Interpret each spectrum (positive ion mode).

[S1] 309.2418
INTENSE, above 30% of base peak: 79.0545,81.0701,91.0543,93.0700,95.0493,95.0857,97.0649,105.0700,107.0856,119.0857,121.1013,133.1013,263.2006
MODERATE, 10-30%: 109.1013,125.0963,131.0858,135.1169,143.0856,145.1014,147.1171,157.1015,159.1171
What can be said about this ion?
Peaks explained: 97.0649 C6H9O+, 93.0700 C7H9+, 81.0701 C6H9+. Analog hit: Androsterone | CC12CCC3C(CCC4CC(O)CCC43C)C1CCC2=O | [M+H]+ | delta +18.0106 | +H2O. That gives C19H33O3+. The formula is firmer than the structure. tR 12.5 min.

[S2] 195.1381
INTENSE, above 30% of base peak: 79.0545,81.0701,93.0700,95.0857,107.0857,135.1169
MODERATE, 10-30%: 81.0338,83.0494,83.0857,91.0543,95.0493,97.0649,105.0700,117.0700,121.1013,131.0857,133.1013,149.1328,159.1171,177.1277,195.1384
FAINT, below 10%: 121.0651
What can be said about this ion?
Composition C12H19O2+; not identified further. Estimated probability 1.00. tR 12.6 min.

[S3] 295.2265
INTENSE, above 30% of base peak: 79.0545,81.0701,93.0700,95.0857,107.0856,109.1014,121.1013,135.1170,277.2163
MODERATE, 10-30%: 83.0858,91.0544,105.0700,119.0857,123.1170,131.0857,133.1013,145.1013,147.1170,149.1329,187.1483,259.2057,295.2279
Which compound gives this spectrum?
Fragment formulas: 277.2163 C18H29O2+, 95.0857 C7H11+, 81.0701 C6H9+. Composition C18H31O3+; not identified further. Estimated probability 1.00. tR 12.4 min.

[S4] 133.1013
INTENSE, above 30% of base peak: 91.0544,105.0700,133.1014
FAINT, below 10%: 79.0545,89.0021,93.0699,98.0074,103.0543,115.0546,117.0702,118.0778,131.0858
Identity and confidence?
Fragment formulas: 105.0700 C8H9+, 91.0544 C7H7+. Composition C10H13+; not identified further. Estimated probability 1.00. Possibly an in-source product of S1. tR 12.5 min.

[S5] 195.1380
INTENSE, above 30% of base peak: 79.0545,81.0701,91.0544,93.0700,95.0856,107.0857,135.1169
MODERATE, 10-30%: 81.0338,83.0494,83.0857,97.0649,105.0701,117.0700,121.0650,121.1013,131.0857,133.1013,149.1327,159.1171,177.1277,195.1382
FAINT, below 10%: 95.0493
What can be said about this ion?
Main product ions: 135.1169 C10H15+, 107.0857 C8H11+, 95.0856 C7H11+, 93.0700 C7H9+, 81.0701 C6H9+, 79.0545 C6H7+. Composition C12H19O2+; not identified further. Estimated probability 1.00. tR 12.5 min.

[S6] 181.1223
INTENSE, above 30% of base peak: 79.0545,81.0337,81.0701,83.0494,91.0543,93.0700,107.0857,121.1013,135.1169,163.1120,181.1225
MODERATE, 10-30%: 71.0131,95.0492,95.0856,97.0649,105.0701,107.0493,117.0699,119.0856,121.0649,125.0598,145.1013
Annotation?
Composition C11H17O2+; not identified further. Possibly formed in the source. Estimated probability 1.00. tR 12.5 min.

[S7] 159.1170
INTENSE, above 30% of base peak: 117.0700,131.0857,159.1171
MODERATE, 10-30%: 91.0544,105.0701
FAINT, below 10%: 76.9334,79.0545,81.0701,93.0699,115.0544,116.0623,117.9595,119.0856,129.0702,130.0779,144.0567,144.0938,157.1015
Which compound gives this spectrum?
Assigned ions: 131.0857 C10H11+, 117.0700 C9H9+. Composition C12H15+; not identified further. Estimated probability 1.00. tR 12.5 min.

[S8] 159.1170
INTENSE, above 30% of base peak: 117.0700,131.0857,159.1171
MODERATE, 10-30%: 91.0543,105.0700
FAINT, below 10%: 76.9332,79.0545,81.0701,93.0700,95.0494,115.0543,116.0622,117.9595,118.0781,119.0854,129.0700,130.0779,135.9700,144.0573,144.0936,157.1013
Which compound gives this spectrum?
Composition C12H15+; not identified further. Estimated probability 1.00. Possibly an in-source product of S2. tR 12.6 min.

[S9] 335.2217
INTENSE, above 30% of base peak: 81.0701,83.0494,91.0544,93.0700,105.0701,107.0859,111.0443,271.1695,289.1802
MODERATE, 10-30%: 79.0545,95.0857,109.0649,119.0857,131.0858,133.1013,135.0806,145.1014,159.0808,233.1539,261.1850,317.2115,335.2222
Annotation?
Main product ions: 289.1802 C18H25O3+, 111.0443 C6H7O2+, 83.0494 C5H7O+, 81.0701 C6H9+. Composition C20H31O4+; not identified further. Estimated probability 1.00. tR 12.4 min.

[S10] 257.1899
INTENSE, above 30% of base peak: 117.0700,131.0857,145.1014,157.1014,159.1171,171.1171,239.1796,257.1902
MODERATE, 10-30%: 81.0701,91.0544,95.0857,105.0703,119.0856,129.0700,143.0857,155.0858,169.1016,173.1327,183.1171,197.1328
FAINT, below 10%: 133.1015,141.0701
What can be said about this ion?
Composition C18H25O+; not identified further. Estimated probability 1.00. tR 12.6 min.

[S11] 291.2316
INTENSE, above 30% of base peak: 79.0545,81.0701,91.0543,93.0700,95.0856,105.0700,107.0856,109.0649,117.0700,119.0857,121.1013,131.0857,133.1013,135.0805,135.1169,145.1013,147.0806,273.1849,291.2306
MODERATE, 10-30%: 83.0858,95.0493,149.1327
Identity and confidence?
Fragments: 107.0856 C8H11+, 93.0700 C7H9+, 81.0701 C6H9+, 79.0545 C6H7+. Composition C19H31O2+; not identified further. Estimated probability 1.00. tR 12.6 min.

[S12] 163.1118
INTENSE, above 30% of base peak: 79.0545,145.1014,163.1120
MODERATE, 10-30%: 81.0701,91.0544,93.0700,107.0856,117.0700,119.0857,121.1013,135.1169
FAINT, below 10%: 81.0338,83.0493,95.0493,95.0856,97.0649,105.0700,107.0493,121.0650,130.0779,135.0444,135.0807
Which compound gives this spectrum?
Fragments: 145.1014 C11H13+, 79.0545 C6H7+. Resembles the [M+H-H2O]+ spectrum of 3-(2-methylpropyl)-3a,4,5,6-tetrahydro-2-benzofuran-1(3h)-one (CC(C)CC1OC(=O)C2=CCCCC21, m/z 177.1274); the precursor differs by -CH2. Ion formula C11H15O+. The formula is firmer than the structure. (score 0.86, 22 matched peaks) May be an in-source fragment of S6. tR 12.5 min.

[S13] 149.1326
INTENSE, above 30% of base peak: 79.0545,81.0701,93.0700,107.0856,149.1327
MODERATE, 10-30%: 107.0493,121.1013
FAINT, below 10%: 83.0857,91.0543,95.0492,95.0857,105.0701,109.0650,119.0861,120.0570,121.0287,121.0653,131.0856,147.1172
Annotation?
Fragments: 107.0856 C8H11+, 93.0700 C7H9+, 81.0701 C6H9+. Composition C11H17+; not identified further. Estimated probability 1.00. tR 12.5 min.

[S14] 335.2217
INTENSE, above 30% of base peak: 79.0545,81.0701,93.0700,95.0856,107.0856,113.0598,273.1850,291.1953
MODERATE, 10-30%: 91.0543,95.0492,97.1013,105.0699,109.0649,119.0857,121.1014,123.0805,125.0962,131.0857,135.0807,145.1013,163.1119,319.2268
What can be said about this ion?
Fragment formulas: 113.0598 C6H9O2+, 93.0700 C7H9+, 81.0701 C6H9+, 79.0545 C6H7+. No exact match. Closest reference: FA 18:3;O2 ([M+H-H2O]+ 293.2111), shifted by +42.0106 (+C2H2O). That gives C20H31O4+. The formula is firmer than the structure. tR 12.6 min.

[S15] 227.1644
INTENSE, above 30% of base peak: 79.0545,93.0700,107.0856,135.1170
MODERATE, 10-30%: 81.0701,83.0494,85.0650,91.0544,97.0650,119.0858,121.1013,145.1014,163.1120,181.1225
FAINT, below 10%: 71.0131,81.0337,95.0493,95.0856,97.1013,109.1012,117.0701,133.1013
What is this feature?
Fragment formulas: 135.1170 C10H15+, 93.0700 C7H9+, 79.0545 C6H7+. Composition C13H23O3+; not identified further. Estimated probability 1.00. tR 12.5 min.

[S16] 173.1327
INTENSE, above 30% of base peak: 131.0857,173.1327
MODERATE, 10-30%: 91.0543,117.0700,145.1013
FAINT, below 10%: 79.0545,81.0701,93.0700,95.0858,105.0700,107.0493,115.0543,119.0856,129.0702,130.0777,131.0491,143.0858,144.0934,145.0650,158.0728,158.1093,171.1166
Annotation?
Composition C13H17+; not identified further. Estimated probability 0.99. Co-elutes with S10, which gives this ion as a fragment: possibly formed in the source. tR 12.6 min.

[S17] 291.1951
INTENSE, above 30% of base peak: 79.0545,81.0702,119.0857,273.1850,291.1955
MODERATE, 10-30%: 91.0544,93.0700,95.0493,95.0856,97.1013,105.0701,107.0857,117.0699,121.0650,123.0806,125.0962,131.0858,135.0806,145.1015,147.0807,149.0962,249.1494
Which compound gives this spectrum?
Peaks explained: 273.1850 C18H25O2+, 147.0807 C10H11O+, 119.0857 C9H11+, 93.0700 C7H9+, 81.0702 C6H9+, 79.0545 C6H7+. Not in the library, but it fragments like 8-[3-oxo-2-[(E)-pent-2-enyl]cyclopenten-1-yl]octanoic acid (CCC=CCC1=C(CCCCCCCC(=O)O)CCC1=O) offset by -2.0157 = -H2. Likely C18H26O3, observed as [M+H]+. Probably two fewer hydrogens (one more ring or double bond); the site is not known. Treat the relationship as a lead only. tR 12.4 min.

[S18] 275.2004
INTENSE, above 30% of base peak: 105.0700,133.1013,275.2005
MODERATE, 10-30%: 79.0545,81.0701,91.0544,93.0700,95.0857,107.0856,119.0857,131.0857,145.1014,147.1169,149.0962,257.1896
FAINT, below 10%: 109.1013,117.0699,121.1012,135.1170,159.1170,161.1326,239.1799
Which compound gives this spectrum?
Fragments: 133.1013 C10H13+, 105.0700 C8H9+, 91.0544 C7H7+. Composition C18H27O2+; not identified further. Class: Fatty Acyls. Possibly formed in the source. Estimated probability 1.00. tR 12.5 min.

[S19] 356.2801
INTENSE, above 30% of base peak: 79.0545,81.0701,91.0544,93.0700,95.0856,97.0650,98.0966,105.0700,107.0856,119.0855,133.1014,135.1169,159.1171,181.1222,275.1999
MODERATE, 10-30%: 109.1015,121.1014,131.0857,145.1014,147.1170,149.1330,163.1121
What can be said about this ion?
Peaks explained: 135.1169 C10H15+, 133.1014 C10H13+, 93.0700 C7H9+, 81.0701 C6H9+. Composition C20H38NO4+; not identified further. Estimated probability 0.99. tR 12.6 min.

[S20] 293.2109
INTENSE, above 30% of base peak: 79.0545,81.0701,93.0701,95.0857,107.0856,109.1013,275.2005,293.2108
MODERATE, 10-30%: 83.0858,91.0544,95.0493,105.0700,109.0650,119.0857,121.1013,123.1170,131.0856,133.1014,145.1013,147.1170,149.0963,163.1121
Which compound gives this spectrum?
Peaks explained: 275.2005 C18H27O2+, 81.0701 C6H9+. Composition C18H29O3+; not identified further. Class: Fatty Acyls. Estimated probability 1.00. tR 12.5 min.

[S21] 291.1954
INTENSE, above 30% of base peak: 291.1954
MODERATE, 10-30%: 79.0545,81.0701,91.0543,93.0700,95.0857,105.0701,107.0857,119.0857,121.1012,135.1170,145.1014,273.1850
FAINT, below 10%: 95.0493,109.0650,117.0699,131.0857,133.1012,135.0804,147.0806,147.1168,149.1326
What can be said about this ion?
Fragments: 273.1850 C18H25O2+, 119.0857 C9H11+, 107.0857 C8H11+, 93.0700 C7H9+, 81.0701 C6H9+, 79.0545 C6H7+. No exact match. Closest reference: FA 18:4+1O, CCC=CCC1C(=O)C=CC1CCCCCCCC(=O)O ([M+H-H2O]+ 275.2006), shifted by +15.9949 (+O). That gives C18H27O3+. Likely change: an extra oxygen (hydroxylated or oxidized form). The scaffold is a hypothesis. tR 12.6 min.

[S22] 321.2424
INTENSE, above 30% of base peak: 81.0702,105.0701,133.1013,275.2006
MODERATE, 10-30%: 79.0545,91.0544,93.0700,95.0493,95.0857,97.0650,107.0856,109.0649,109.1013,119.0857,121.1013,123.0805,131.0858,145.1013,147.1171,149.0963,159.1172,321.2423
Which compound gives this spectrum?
Composition C20H33O3+; not identified further. Estimated probability 1.00. tR 12.5 min.

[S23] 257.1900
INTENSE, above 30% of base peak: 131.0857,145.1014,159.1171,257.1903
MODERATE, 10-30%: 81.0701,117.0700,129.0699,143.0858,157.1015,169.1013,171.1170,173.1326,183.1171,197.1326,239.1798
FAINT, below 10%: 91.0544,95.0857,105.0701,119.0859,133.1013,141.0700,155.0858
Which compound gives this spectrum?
Assigned ions: 145.1014 C11H13+, 131.0857 C10H11+. Composition C18H25O+; not identified further. Estimated probability 1.00. tR 12.4 min.

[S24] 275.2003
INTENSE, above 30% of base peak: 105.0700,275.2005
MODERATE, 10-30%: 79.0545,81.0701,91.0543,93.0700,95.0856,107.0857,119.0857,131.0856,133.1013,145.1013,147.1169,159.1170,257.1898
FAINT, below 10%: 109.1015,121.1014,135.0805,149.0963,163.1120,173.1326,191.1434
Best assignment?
Main product ions: 133.1013 C10H13+, 119.0857 C9H11+, 105.0700 C8H9+. Composition C18H27O2+; not identified further. Class: Fatty Acyls. Estimated probability 1.00. tR 12.6 min.

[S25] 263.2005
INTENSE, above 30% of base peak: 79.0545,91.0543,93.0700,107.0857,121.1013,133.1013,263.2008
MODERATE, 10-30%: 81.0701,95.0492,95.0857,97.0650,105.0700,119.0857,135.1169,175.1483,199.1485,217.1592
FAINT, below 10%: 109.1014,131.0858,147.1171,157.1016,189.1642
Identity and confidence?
Fragments: 133.1013 C10H13+, 107.0857 C8H11+, 93.0700 C7H9+, 91.0543 C7H7+, 81.0701 C6H9+, 79.0545 C6H7+. Composition C17H27O2+; not identified further. Estimated probability 1.00. tR 12.5 min.

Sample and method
Source given for the study: Solanum lycopersicum
MS platform: Q Exactive
Preparation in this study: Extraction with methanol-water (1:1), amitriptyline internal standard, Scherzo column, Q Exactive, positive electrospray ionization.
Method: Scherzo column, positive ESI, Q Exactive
Extract: methanol-water (1:1)
Title: Tomato Endophyte Positive Mode
